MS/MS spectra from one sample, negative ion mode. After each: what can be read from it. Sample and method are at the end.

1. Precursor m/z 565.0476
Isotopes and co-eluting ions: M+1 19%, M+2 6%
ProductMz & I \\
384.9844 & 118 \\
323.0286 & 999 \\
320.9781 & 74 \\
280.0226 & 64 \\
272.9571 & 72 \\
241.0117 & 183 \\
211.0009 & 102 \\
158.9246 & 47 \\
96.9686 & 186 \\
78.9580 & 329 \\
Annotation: Uridine diphosphate glucose, C15H24N2O17P2, [M-H]-, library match (level 2). SMILES O=c1ccn(C2OC(COP(=O)(O)OP(=O)(O)OC3OC(CO)C(O)C(O)C3O)C(O)C2O)c(=O)[nH]1 Isomers are not excluded. Compound class: Nucleosides, nucleotides, and analogues / Pyrimidine nucleotides. Elutes at 648 s. CE 30.

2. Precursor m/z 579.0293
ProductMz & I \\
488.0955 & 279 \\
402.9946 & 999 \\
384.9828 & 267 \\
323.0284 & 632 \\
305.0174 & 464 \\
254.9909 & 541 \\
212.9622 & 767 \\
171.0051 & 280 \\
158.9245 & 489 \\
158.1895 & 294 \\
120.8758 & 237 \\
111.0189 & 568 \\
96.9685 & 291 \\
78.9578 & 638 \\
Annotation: C15H22N2O18P2, [M-H]-: Uridine 5'-diphosphoglucuronic acid or an isomer (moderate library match). O=C(O)C1OC(OP(=O)(O)OP(=O)(O)OCC2OC(n3ccc(=O)[nH]c3=O)C(O)C2O)C(O)C(O)C1O. Belongs to Nucleosides, nucleotides, and analogues / Pyrimidine nucleotides. Elutes at 683 s. CE 30.

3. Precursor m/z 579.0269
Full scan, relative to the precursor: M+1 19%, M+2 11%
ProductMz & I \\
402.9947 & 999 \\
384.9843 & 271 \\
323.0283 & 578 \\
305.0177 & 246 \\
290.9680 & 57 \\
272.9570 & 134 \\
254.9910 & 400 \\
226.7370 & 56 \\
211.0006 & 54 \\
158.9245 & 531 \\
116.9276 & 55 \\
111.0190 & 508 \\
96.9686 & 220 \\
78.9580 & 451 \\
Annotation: Uridine 5'-diphosphoglucuronic acid, C15H22N2O18P2, [M-H]-, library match (level 2). SMILES O=C(O)C1OC(OP(=O)(O)OP(=O)(O)OCC2OC(n3ccc(=O)[nH]c3=O)C(O)C2O)C(O)C(O)C1O Stereochemistry is not determined. Belongs to Pyrimidine nucleotides. Elutes at 669 s. CE 30.

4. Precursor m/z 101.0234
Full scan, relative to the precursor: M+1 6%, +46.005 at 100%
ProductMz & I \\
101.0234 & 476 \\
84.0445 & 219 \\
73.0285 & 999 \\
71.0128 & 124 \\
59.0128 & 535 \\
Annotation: Ion formula C4H5O3-; adduct and structure open. Elutes at 642 s. CE 30.

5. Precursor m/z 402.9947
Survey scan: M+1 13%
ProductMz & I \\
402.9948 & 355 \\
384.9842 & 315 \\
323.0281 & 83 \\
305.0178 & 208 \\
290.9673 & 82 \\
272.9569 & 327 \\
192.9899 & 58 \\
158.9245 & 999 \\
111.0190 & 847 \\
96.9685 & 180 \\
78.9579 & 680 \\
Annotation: Neutral formula C9H14N2O12P2 ([M-H]-); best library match Uridine 5'-diphosphate, SMILES O=c1ccn(C2OC(COP(=O)(O)OP(=O)(O)O)C(O)C2O)c(=O)[nH]1. Belongs to Nucleosides, nucleotides, and analogues > Pyrimidine nucleotides. May be an in-source fragment of scan 2. Elutes at 684 s. CE 30.

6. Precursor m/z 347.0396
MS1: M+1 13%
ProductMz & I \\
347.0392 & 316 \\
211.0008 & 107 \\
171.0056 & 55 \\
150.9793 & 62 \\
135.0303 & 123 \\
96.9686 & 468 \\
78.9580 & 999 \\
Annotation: Neutral formula C10H13N4O8P ([M-H]-); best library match Inosine-5'-monophosphate, SMILES O=P(O)(O)OCC1OC(n2cnc3c(O)ncnc32)C(O)C1O. Compound class: Nucleosides, nucleotides, and analogues > Purine nucleotides. Elutes at 681 s. CE 30.

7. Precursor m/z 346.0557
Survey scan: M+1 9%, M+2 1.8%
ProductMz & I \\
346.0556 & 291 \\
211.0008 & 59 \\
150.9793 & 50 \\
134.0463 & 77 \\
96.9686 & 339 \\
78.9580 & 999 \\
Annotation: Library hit: adenosine 5'-monophosphate; C10H14N5O7P; [M-H]-; Nc1ncnc2c1ncn2C1OC(COP(=O)(O)O)C(O)C1O. Ambiguous: 3'-AMP (Nc1ncnc2c1ncn2C1OC(CO)C(OP(=O)(O)O)C1O) fits too. (Purine nucleotides). Elutes at 664 s. CE 30.

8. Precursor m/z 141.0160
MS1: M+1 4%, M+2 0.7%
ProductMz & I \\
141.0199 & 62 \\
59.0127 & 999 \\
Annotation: Unassigned. Elutes at 653 s. CE 30.

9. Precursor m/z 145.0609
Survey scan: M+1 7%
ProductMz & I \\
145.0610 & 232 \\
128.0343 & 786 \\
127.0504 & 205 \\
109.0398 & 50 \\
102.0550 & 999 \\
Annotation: Best structure, with high confidence: Glutamine, NC(=O)CCC(N)C(=O)O (C5H10N2O3, [M-H]-). Class: Carboxylic acids and derivatives. Elutes at 650 s. CE 30.
Possible structures for C5H10N2O3 [M-H]- (probability): Glutamine, NC(=O)CCC(N)C(=O)O, p=0.91; none of these, p=0.09

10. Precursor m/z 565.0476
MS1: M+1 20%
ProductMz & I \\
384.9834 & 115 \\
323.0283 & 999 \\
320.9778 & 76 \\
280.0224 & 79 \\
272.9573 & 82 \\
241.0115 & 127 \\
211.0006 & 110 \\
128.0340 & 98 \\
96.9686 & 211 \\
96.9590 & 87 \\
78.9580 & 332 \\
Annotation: Neutral formula C15H24N2O17P2 ([M-H]-); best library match Uridine diphosphate glucose, SMILES O=c1ccn(C2OC(COP(=O)(O)OP(=O)(O)OC3OC(CO)C(O)C(O)C3O)C(O)C2O)c(=O)[nH]1. Stereochemistry is not determined. Compound class: Nucleosides, nucleotides, and analogues > Pyrimidine nucleotides. Elutes at 662 s. CE 30.

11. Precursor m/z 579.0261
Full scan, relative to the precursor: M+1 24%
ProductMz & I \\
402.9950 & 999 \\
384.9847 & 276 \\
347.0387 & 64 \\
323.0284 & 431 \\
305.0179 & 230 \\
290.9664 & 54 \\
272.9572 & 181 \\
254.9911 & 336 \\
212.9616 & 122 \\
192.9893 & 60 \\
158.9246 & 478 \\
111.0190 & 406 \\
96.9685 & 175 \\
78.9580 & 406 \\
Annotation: C15H22N2O18P2, seen as [M-H]-. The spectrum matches Uridine 5'-diphosphoglucuronic acid, O=C(O)C1OC(OP(=O)(O)OP(=O)(O)OCC2OC(n3ccc(=O)[nH]c3=O)C(O)C2O)C(O)C(O)C1O (MSI level 2). No standard was run, so an isomer is possible. Class: Nucleosides, nucleotides, and analogues / Pyrimidine nucleotides. Elutes at 680 s. CE 30.

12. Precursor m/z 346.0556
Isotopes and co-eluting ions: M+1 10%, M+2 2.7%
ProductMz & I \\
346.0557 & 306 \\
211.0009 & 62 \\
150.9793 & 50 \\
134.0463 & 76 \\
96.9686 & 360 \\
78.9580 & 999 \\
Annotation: Neutral formula C10H14N5O7P ([M-H]-); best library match adenosine 5'-monophosphate, SMILES Nc1ncnc2c1ncn2C1OC(COP(=O)(O)O)C(O)C1O. Alternative with the same formula: 3'-AMP (Nc1ncnc2c1ncn2C1OC(CO)C(OP(=O)(O)O)C1O). Belongs to Purine nucleotides. Elutes at 667 s. CE 30.

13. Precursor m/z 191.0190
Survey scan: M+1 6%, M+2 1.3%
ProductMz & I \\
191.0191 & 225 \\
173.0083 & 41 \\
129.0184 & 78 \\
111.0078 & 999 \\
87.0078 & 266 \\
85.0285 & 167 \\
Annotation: C6H8O7, seen as [M-H]-. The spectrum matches Citric acid, O=C(O)CC(O)(CC(=O)O)C(=O)O (MSI level 2). Belongs to Organic acids and derivatives / Carboxylic acids and derivatives. Elutes at 683 s. CE 30.

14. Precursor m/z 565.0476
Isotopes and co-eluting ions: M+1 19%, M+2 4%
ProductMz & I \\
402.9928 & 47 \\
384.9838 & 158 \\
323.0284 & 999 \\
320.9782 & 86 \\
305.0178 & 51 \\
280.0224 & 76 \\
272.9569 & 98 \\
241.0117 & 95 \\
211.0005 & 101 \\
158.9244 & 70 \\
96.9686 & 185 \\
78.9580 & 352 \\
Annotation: C15H24N2O17P2, seen as [M-H]-. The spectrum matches Uridine diphosphate glucose, O=c1ccn(C2OC(COP(=O)(O)OP(=O)(O)OC3OC(CO)C(O)C(O)C3O)C(O)C2O)c(=O)[nH]1 (MSI level 2). A positional isomer or stereoisomer could give the same spectrum. (Nucleosides, nucleotides, and analogues > Pyrimidine nucleotides). Elutes at 656 s. CE 30.

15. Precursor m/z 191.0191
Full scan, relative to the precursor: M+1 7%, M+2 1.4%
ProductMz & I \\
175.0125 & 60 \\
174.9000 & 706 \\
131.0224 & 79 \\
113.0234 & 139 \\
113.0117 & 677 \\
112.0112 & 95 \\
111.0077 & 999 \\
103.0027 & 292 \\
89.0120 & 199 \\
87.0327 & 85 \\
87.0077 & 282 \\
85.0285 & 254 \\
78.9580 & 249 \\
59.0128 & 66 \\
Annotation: Likely formula C6H8O7 ([M-H]-, ion C6H7O7-). Elutes at 680 s. CE 30.
Possible structures for C6H8O7 [M-H]- (probability): Citric acid, O=C(O)CC(O)(CC(=O)O)C(=O)O, p=0.23; 2,5-didehydro-gluconic acid, O=C(O)C(=O)C(O)C(O)C(=O)CO, p=0.12; 5-dehydro-4-deoxy-glucaric acid, O=C(O)C(=O)CC(O)C(O)C(=O)O, p=0.12; 4,5,6-trihydroxy-3-oxooxane-2-carboxylic acid, O=C(O)C1OC(O)C(O)C(O)C1=O, p=0.10; 2,3,4-trihydroxy-4-[(2R)-3-oxooxiran-2-yl]butanoic acid, O=C(O)C(O)C(O)C(O)C1OC1=O, p=0.04; none of these, p=0.39

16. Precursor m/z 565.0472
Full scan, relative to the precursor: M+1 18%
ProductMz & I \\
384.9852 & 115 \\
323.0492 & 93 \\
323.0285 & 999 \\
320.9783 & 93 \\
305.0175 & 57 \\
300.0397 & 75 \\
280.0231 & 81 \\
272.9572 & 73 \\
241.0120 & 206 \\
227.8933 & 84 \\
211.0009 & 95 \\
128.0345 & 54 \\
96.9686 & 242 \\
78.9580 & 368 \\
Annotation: Uridine diphosphate glucose, C15H24N2O17P2, [M-H]-, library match (level 2). SMILES O=c1ccn(C2OC(COP(=O)(O)OP(=O)(O)OC3OC(CO)C(O)C(O)C3O)C(O)C2O)c(=O)[nH]1 Isomers are not excluded. (Nucleosides, nucleotides, and analogues > Pyrimidine nucleotides). Elutes at 666 s. CE 30.

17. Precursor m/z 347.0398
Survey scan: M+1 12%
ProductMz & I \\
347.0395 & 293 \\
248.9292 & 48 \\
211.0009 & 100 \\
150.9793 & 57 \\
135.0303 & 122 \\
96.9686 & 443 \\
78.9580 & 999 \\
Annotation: C10H13N4O8P, seen as [M-H]-. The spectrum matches Inosine-5'-monophosphate, O=P(O)(O)OCC1OC(n2cnc3c(O)ncnc32)C(O)C1O (MSI level 2). Compound class: Nucleosides, nucleotides, and analogues > Purine nucleotides. Elutes at 674 s. CE 30.

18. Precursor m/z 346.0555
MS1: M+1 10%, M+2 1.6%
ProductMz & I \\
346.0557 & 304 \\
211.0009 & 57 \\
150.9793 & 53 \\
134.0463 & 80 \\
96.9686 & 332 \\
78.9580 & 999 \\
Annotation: C10H14N5O7P, seen as [M-H]-. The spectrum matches adenosine 5'-monophosphate, Nc1ncnc2c1ncn2C1OC(COP(=O)(O)O)C(O)C1O (MSI level 2). Could also be 3'-AMP (Nc1ncnc2c1ncn2C1OC(CO)C(OP(=O)(O)O)C1O). Class: Purine nucleotides. Elutes at 661 s. CE 30.

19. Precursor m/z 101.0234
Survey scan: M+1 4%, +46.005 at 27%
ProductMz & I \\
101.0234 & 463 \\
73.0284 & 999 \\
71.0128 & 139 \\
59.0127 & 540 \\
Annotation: Ion formula C4H5O3-; adduct and structure open. Elutes at 652 s. CE 30.

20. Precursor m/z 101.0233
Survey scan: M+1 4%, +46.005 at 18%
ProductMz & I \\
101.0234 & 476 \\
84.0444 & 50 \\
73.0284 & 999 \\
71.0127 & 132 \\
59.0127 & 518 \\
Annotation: Ion formula C4H5O3-; adduct and structure open. Elutes at 646 s. CE 30.

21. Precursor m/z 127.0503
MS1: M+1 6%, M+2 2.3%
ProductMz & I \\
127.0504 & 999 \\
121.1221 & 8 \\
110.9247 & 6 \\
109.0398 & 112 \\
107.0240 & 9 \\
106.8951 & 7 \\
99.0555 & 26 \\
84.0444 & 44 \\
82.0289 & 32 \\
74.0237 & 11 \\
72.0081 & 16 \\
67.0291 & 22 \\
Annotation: Ion formula C5H7N2O2-; adduct and structure open. Elutes at 645 s. CE 30.

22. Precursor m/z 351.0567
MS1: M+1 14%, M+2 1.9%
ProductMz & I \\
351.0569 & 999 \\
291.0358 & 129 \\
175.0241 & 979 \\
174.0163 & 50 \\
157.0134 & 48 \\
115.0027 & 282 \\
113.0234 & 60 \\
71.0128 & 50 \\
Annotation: Ion formula C12H15O12-; adduct and structure open. Class: Dihydrofurans. Elutes at 646 s. CE 30.

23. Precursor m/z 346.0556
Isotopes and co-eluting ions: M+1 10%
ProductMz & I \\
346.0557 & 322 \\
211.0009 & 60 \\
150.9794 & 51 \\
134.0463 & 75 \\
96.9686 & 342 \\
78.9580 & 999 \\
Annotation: C10H14N5O7P, seen as [M-H]-. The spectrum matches adenosine 5'-monophosphate, n1cnc2c(ncn2C2OC(COP(=O)(O)O)C(O)C2O)c1N (MSI level 2). The isomer 3'-AMP (Nc1ncnc2c1ncn2C1OC(CO)C(OP(=O)(O)O)C1O) fits about as well. Compound class: Nucleosides, nucleotides, and analogues > Purine nucleotides. Elutes at 654 s. CE 30.

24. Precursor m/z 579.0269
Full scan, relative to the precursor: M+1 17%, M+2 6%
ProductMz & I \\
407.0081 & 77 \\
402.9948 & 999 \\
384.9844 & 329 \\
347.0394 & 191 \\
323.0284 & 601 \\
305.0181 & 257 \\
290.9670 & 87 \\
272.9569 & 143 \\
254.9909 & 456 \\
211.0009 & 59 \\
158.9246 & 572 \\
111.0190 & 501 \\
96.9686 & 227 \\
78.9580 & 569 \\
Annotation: Neutral formula C15H22N2O18P2 ([M-H]-); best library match Uridine 5'-diphosphoglucuronic acid, SMILES O=C(O)C1OC(OP(=O)(O)OP(=O)(O)OCC2OC(n3ccc(=O)[nH]c3=O)C(O)C2O)C(O)C(O)C1O. No standard was run, so an isomer is possible. Class: Nucleosides, nucleotides, and analogues > Pyrimidine nucleotides. Elutes at 676 s. CE 30.

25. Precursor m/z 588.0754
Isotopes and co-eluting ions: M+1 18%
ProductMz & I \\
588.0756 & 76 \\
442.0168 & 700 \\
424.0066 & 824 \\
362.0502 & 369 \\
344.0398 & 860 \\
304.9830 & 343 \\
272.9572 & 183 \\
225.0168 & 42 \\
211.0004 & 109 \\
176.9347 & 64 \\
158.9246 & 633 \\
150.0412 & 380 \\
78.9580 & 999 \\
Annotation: Putatively GDP-L-fucose (C16H25N5O15P2, [M-H]-): CC1OC(OP(=O)(O)OP(=O)(O)OCC2OC(n3cnc4c(=O)[nH]c(N)nc43)C(O)C2O)C(O)C(O)C1O Isomers are not excluded. Class: Nucleosides, nucleotides, and analogues / Purine nucleotides. Elutes at 671 s. CE 30.

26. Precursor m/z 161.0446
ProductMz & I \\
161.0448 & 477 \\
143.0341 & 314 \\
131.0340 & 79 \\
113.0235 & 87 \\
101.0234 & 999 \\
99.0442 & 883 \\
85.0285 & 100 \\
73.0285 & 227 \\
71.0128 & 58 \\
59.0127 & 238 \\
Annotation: Ion formula C6H9O5-; adduct and structure open. Elutes at 644 s. CE 30.

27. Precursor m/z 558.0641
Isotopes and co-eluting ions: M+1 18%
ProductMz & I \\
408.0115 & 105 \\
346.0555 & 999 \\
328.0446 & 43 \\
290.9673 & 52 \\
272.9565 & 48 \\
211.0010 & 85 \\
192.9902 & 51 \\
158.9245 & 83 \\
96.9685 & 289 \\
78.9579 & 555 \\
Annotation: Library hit: Adenosine 5'-diphosphoribose; C15H23N5O14P2; [M-H]-; Nc1ncnc2c1ncn2C1OC(COP(=O)(O)OP(=O)(O)OCC2OC(O)C(O)C2O)C(O)C1O. Alternative with the same formula: Nc1ncnc2c1ncn2C1OC(COP(=O)(O)OP(=O)(O)OCC(O)C(O)C(O)C=O)C(O)C1O. Class: Nucleosides, nucleotides, and analogues / Purine nucleotides. Elutes at 640 s. CE 30.

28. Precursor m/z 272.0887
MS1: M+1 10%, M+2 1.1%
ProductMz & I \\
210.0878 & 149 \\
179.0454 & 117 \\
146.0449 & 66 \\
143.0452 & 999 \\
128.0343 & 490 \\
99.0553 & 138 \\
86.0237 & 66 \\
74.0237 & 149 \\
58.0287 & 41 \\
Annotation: Ion formula C10H14N3O6-; adduct and structure open. Class: Carboxylic acids and derivatives. Elutes at 640 s. CE 30.

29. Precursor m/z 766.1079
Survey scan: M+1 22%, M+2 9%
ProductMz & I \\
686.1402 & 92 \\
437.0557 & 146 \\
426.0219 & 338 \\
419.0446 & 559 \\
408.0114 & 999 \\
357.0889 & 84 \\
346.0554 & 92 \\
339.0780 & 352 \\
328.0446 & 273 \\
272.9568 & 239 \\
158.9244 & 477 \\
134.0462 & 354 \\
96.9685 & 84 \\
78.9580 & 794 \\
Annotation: Formula C21H36N7O16P3S, ion [M-H]-. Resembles Coenzyme a (O=P(O)(OCC1OC(n2cnc3c(N)ncnc32)C(O)C1OP(=O)(O)O)OP(=O)(O)OCC(C)(C)C(O)C(=O)NCCC(=O)NCCS) but not peak for peak; possibly an isomer. Compound class: Purine nucleotides. Elutes at 645 s. CE 30.

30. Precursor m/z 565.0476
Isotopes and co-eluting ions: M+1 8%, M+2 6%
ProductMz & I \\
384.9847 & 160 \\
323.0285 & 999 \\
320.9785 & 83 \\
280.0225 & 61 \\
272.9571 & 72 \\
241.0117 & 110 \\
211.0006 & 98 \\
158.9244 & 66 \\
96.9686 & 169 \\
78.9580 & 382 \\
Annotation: Neutral formula C15H24N2O17P2 ([M-H]-); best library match Uridine diphosphate glucose, SMILES O=c1ccn(C2OC(COP(=O)(O)OP(=O)(O)OC3OC(CO)C(O)C(O)C3O)C(O)C2O)c(=O)[nH]1. No standard was run, so an isomer is possible. (Nucleosides, nucleotides, and analogues > Pyrimidine nucleotides). Elutes at 659 s. CE 30.

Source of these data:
Organism or sample type: Mus musculus
Acquired on: Thermo Q Exactive HF-X Orbitrap
Sample metadata: treatment: fed (control); method: HILIC negative mode; material: Liver; extract: acetonitrile/methanol/water 4/4/2; genotype: wild type
Data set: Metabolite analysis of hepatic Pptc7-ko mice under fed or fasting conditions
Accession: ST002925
